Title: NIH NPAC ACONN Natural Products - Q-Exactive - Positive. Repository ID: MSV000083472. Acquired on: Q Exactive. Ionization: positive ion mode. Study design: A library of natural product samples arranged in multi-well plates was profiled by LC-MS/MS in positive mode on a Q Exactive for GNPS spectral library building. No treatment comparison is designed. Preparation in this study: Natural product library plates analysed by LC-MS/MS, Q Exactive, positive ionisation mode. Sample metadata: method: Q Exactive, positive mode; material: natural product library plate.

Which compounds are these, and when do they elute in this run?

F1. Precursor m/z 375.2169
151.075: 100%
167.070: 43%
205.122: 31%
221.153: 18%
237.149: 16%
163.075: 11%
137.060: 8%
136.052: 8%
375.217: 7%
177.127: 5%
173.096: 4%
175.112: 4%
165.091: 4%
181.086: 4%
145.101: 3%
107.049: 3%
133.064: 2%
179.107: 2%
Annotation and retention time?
Ion formula C22H31O5+; adduct and structure open. Likely class: Dibenzylbutane lignans. Eluted at 11.5 min.
Assigned peaks: m/z 375.217 precursor; m/z 237.149 C14H21O3+; m/z 221.153 C14H21O2+; m/z 205.122 C13H17O2+; m/z 177.127 C12H17O+; m/z 175.112 C12H15O+; m/z 173.096 C12H13O+; m/z 167.070 C9H11O3+; m/z 163.075 C10H11O2+; m/z 151.075 C9H11O2+; m/z 137.060 C8H9O2+

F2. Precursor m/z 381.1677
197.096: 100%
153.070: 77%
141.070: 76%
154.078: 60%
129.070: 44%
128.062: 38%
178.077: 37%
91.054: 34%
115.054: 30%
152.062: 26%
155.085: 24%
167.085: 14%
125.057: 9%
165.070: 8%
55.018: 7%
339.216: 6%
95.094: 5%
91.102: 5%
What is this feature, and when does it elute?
Ion C21H26NaO5+, likely [M+Na]+ of C21H26O5; structure open. Eluted at 11.5 min.
Assigned peaks: m/z 197.096 C14H13O+; m/z 178.077 C14H10+•; m/z 167.085 C13H11+; m/z 165.070 C13H9+; m/z 155.085 C12H11+; m/z 154.078 C12H10+•; m/z 153.070 C12H9+; m/z 152.062 C12H8+•; m/z 141.070 C11H9+; m/z 129.070 C10H9+; m/z 128.062 C10H8+•; m/z 125.057 C5H10NaO2+; m/z 115.054 C9H7+; m/z 91.054 C7H7+; m/z 55.018 C3H3O+

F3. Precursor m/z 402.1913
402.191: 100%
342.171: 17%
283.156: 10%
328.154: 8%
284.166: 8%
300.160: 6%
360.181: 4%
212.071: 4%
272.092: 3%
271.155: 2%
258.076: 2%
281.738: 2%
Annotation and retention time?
Ion formula probably C22H28NO6+. Eluted at 12.6 min.
Assigned peaks: m/z 402.191 precursor; m/z 360.181 C20H26NO5+ (loss of C2H2O); m/z 342.171 C20H24NO4+ (loss of C2H4O2); m/z 328.154 C19H22NO4+ (loss of C3H6O2); m/z 300.160 C18H22NO3+; m/z 283.156 C18H21NO2+•; m/z 272.092 C15H14NO4+; m/z 271.155 C14H23O5+; m/z 258.076 C14H12NO4+; m/z 212.071 C13H10NO2+

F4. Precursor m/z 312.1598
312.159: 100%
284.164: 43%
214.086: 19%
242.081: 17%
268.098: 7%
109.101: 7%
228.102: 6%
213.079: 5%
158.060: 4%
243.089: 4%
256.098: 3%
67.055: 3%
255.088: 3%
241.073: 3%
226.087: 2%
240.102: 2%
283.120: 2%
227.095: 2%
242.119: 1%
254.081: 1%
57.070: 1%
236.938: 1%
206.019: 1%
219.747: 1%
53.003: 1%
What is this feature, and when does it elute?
Ion formula C19H22NO3+; adduct and structure open. Eluted at 13.5 min.
Assigned peaks: m/z 312.159 precursor; m/z 284.164 C18H22NO2+ (loss of CO); m/z 268.098 C16H14NO3+ (loss of C3H8); m/z 242.081 C14H12NO3+ (loss of C5H10); m/z 240.102 C15H14NO2+ (loss of C4H8O); m/z 228.102 C14H14NO2+ (loss of C5H8O); m/z 226.087 C14H12NO2+ (loss of C5H10O); m/z 214.086 C13H12NO2+ (loss of C6H10O); m/z 213.079 C13H11NO2+•; m/z 158.060 C10H8NO+; m/z 109.101 C8H13+; m/z 67.055 C5H7+

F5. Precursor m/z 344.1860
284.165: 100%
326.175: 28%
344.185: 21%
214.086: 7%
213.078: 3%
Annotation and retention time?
Ion formula C20H26NO4+; adduct and structure open. Eluted at 11.2 min.
Assigned peaks: m/z 344.185 precursor; m/z 326.175 C20H24NO3+ (loss of H2O); m/z 284.165 C18H22NO2+ (loss of C2H4O2); m/z 214.086 C13H12NO2+

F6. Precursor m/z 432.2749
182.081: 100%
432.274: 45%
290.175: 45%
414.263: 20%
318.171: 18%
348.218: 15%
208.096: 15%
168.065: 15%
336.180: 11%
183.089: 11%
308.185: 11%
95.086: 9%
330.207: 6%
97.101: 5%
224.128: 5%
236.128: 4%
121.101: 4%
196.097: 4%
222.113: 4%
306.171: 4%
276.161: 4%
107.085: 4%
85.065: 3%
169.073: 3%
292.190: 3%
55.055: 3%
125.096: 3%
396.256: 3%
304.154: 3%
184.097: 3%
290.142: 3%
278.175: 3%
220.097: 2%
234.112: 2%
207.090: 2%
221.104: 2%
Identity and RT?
Ion C25H38NO5+, likely [M+H]+ of C25H37NO5; structure open. Eluted at 11.5 min.
Assigned peaks: m/z 432.274 precursor; m/z 414.263 C25H36NO4+ (loss of H2O); m/z 348.218 C20H30NO4+ (loss of C5H8O); m/z 336.180 C18H26NO5+ (loss of C7H12); m/z 330.207 C20H28NO3+; m/z 318.171 C18H24NO4+; m/z 308.185 C17H26NO4+; m/z 290.175 C17H24NO3+; m/z 236.128 C13H18NO3+; m/z 224.128 C12H18NO3+; m/z 222.113 C12H16NO3+; m/z 208.096 C11H14NO3+; m/z 196.097 C10H14NO3+; m/z 183.089 C9H13NO3+•; m/z 182.081 C9H12NO3+; m/z 168.065 C8H10NO3+; m/z 121.101 C9H13+; m/z 97.101 C7H13+; m/z 95.086 C7H11+

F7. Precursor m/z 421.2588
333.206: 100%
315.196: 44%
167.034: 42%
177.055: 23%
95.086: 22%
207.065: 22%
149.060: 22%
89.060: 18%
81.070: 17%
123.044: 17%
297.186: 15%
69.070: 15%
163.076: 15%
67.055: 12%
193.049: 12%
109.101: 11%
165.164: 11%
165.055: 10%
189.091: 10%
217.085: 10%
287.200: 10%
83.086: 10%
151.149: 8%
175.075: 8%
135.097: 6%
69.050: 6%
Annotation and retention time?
Ion formula probably C24H37O6+. Eluted at 14.1 min.
Assigned peaks: m/z 333.206 C20H29O4+ (loss of C4H8O2); m/z 315.196 C20H27O3+; m/z 287.200 C19H27O2+; m/z 217.085 C13H13O3+; m/z 207.065 C11H11O4+; m/z 193.049 C10H9O4+; m/z 189.091 C12H13O2+; m/z 177.055 C10H9O3+; m/z 175.075 C11H11O2+; m/z 167.034 C8H7O4+; m/z 165.164 C12H21+; m/z 165.055 C9H9O3+; m/z 163.076 C10H11O2+; m/z 151.149 C11H19+; m/z 149.060 C9H9O2+; m/z 123.044 C7H7O2+; m/z 109.101 C8H13+; m/z 95.086 C7H11+; m/z 83.086 C6H11+; m/z 81.070 C6H9+; m/z 69.070 C5H9+; m/z 67.055 C5H7+

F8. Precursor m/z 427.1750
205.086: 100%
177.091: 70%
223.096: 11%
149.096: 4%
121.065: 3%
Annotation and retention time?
Ion C24H27O7+, likely [M+H]+ of C24H26O7; structure open. Eluted at 12.5 min.
Assigned peaks: m/z 223.096 C12H15O4+; m/z 205.086 C12H13O3+; m/z 177.091 C11H13O2+; m/z 149.096 C10H13O+
Structure candidates for C24H26O7 [M+H]+, most likely first: Agonodepside B, CC=C(C)c1cc(O)c(C)c(O)c1C(=O)Oc1cc(C(C)=CC)c(C(=O)O)c(O)c1C 37%; Aspergiside C, CC=C(C)c1cc(O)c(C)c(O)c1C(=O)Oc1cc2c(c(O)c1C)C(=O)OC2(C)CC 8%; none of these 55%

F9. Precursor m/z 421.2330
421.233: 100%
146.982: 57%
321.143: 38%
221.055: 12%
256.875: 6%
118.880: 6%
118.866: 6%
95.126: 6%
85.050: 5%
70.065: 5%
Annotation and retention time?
Ion C18H39NaO7P+, likely [M+Na]+ of C18H39O7P; structure open. Likely class: Organic phosphoric acids and derivatives. Eluted at 12.6 min.
Assigned peaks: m/z 421.233 precursor; m/z 321.143 C12H27NaO6P+; m/z 221.055 C6H15NaO5P+; m/z 146.982 C2H5NaO4P+
Structure candidates for C18H39O7P [M+Na]+, most likely first: Tri(butoxyethyl)phosphate, CCCCOCCOP(=O)(OCCOCCCC)OCCOCCCC 17%; none of these 83%

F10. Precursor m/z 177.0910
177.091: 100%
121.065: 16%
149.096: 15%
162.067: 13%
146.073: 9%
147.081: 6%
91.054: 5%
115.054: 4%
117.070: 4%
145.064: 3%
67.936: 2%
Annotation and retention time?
Ion formula C11H13O2+; adduct and structure open. Eluted at 12.4 min.
Assigned peaks: m/z 177.091 precursor; m/z 162.067 C10H10O2+•; m/z 149.096 C10H13O+ (loss of CO); m/z 147.081 C10H11O+ (loss of CH2O); m/z 146.073 C10H10O+•; m/z 145.064 C10H9O+ (loss of CH4O); m/z 121.065 C8H9O+ (loss of C3H4O); m/z 117.070 C9H9+ (loss of C2H4O2); m/z 115.054 C9H7+ (loss of C2H6O2); m/z 91.054 C7H7+ (loss of C4H6O2)

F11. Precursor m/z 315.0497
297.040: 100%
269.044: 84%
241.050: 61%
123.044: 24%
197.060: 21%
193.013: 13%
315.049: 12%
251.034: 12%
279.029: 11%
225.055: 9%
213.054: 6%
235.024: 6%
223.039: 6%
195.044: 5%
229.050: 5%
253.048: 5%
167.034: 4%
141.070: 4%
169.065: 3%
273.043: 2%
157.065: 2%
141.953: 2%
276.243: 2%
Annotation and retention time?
Ion formula C16H11O7+; adduct and structure open. Eluted at 12.5 min.
Assigned peaks: m/z 315.049 precursor; m/z 297.040 C16H9O6+ (loss of H2O); m/z 269.044 C15H9O5+ (loss of CH2O2); m/z 241.050 C14H9O4+ (loss of C2H2O3); m/z 235.024 C11H7O6+ (loss of C5H4O); m/z 229.050 C13H9O4+ (loss of C3H2O3); m/z 225.055 C14H9O3+ (loss of C2H2O4); m/z 213.054 C13H9O3+; m/z 197.060 C13H9O2+; m/z 195.044 C13H7O2+; m/z 193.013 C9H5O5+

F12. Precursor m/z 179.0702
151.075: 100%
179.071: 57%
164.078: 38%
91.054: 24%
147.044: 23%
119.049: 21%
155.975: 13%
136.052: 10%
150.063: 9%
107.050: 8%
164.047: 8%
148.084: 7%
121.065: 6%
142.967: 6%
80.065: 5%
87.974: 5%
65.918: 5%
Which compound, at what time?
Ion formula C10H11O3+; adduct and structure open. Eluted at 12.4 min.
Assigned peaks: m/z 179.071 precursor; m/z 151.075 C9H11O2+ (loss of CO); m/z 147.044 C9H7O2+ (loss of CH4O); m/z 136.052 C8H8O2+•; m/z 121.065 C8H9O+ (loss of C2H2O2); m/z 119.049 C8H7O+ (loss of C2H4O2); m/z 107.050 C7H7O+ (loss of C3H4O2); m/z 91.054 C7H7+ (loss of C3H4O3)

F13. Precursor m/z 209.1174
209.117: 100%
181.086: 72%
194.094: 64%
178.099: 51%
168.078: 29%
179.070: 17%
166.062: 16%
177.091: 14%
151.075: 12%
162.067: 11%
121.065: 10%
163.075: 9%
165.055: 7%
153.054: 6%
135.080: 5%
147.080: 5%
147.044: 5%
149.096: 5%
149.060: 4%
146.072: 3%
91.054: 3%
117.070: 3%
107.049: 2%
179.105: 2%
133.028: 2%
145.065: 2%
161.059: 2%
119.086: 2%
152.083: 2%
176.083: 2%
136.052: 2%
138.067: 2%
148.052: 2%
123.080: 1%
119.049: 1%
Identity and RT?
Ion formula C12H17O3+; adduct and structure open. Eluted at 12.4 min.
Assigned peaks: m/z 209.117 precursor; m/z 194.094 C11H14O3+•; m/z 181.086 C10H13O3+ (loss of C2H4); m/z 179.070 C10H11O3+ (loss of C2H6); m/z 178.099 C11H14O2+•; m/z 177.091 C11H13O2+ (loss of CH4O); m/z 168.078 C9H12O3+•; m/z 166.062 C9H10O3+•; m/z 165.055 C9H9O3+ (loss of C3H8); m/z 163.075 C10H11O2+ (loss of C2H6O); m/z 162.067 C10H10O2+•; m/z 153.054 C8H9O3+ (loss of C4H8); m/z 151.075 C9H11O2+ (loss of C3H6O); m/z 149.096 C10H13O+ (loss of C2H4O2); m/z 149.060 C9H9O2+ (loss of C3H8O); m/z 147.080 C10H11O+ (loss of C2H6O2); m/z 147.044 C9H7O2+ (loss of C3H10O); m/z 135.080 C9H11O+ (loss of C3H6O2); m/z 121.065 C8H9O+ (loss of C4H8O2); m/z 117.070 C9H9+ (loss of C3H8O3); m/z 91.054 C7H7+

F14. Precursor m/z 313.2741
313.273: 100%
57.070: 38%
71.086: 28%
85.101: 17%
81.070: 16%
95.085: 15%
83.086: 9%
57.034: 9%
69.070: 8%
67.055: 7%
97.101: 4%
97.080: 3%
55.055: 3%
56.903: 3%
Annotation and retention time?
Ion formula C19H37O3+; adduct and structure open. Eluted at 11.9 min.
Assigned peaks: m/z 313.273 precursor; m/z 97.101 C7H13+; m/z 95.085 C7H11+; m/z 85.101 C6H13+; m/z 83.086 C6H11+; m/z 81.070 C6H9+; m/z 71.086 C5H11+; m/z 69.070 C5H9+; m/z 67.055 C5H7+; m/z 57.070 C4H9+; m/z 57.034 C3H5O+; m/z 55.055 C4H7+
